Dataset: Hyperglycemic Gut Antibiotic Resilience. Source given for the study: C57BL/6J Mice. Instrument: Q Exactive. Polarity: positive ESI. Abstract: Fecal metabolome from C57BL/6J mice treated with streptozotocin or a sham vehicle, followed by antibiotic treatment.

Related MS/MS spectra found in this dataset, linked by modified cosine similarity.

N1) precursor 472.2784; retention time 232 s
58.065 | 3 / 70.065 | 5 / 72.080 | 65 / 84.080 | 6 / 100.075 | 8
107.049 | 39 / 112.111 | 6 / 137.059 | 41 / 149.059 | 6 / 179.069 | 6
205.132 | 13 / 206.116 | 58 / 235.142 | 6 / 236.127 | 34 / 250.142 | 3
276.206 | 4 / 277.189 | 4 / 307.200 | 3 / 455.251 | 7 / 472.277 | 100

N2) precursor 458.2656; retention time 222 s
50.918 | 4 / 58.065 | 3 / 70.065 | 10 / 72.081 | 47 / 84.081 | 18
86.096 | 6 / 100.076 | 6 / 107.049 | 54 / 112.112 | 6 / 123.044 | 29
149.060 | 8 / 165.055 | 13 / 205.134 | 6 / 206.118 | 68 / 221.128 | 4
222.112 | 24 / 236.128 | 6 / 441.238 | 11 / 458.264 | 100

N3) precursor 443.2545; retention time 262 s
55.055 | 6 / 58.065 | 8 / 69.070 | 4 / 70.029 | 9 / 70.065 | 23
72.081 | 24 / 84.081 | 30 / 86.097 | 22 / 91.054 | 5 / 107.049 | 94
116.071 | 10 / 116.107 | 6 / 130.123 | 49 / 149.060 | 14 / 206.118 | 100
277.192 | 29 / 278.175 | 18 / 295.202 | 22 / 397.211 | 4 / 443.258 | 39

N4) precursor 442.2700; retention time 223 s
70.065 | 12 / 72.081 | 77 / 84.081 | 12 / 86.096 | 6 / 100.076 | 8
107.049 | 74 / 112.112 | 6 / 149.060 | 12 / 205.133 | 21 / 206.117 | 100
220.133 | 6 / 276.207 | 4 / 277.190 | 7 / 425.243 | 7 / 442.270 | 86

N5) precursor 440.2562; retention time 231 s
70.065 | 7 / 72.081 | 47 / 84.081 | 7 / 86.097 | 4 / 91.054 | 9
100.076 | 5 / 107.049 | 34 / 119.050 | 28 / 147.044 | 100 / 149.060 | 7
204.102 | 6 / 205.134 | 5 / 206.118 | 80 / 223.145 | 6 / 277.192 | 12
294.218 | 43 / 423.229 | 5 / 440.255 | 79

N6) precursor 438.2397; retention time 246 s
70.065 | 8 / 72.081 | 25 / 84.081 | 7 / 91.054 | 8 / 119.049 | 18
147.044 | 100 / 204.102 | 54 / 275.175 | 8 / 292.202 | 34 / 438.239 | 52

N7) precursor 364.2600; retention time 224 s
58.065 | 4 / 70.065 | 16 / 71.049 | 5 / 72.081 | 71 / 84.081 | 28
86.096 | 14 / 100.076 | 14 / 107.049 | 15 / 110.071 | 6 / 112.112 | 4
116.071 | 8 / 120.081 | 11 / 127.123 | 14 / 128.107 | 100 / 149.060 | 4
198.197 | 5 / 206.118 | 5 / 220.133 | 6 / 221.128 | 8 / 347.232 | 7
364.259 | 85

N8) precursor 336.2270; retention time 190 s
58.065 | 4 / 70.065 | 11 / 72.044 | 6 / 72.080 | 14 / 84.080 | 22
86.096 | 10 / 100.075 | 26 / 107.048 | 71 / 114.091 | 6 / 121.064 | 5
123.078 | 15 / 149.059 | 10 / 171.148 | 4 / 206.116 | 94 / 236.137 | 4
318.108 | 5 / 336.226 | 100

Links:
N5 - N6: 2.017 (+H2)
N4 - N5: 2.014 (+H2)
N4 - N7: 78.010 (+C5H2O)
N2 - N4: 15.996 (+O)
N4 - N8: 106.043 (+C7H6O)
N1 - N4: 30.008 (+CH2O)
N3 - N4: 0.985 (+O -HN)

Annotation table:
N6: Level 3: C25H31N3O4 | [M+H]+ | Dicoumaroyl Spermidine or isomer | O=C(C=Cc1ccc(O)cc1)NCCCCNCCCNC(=O)C=Cc1ccc(O)cc1
N5: Likely formula C25H33N3O4 ([M+H]+, ion C25H34N3O4+).
N4: Likely formula C25H35N3O4 ([M+H]+, ion C25H36N3O4+).
N7: Best ion formula, uncertain: C20H34N3O3+.
N2: Likely formula C25H35N3O5 ([M+H]+, ion C25H36N3O5+).
N8: Likely formula C18H29N3O3 ([M+H]+, ion C18H30N3O3+).
N1: Likely formula C26H37N3O5 ([M+H]+, ion C26H38N3O5+). Class: Phenols.
N3: Ion C25H35N2O5+; neutral C25H34N2O5, RDBE 10; structure open.
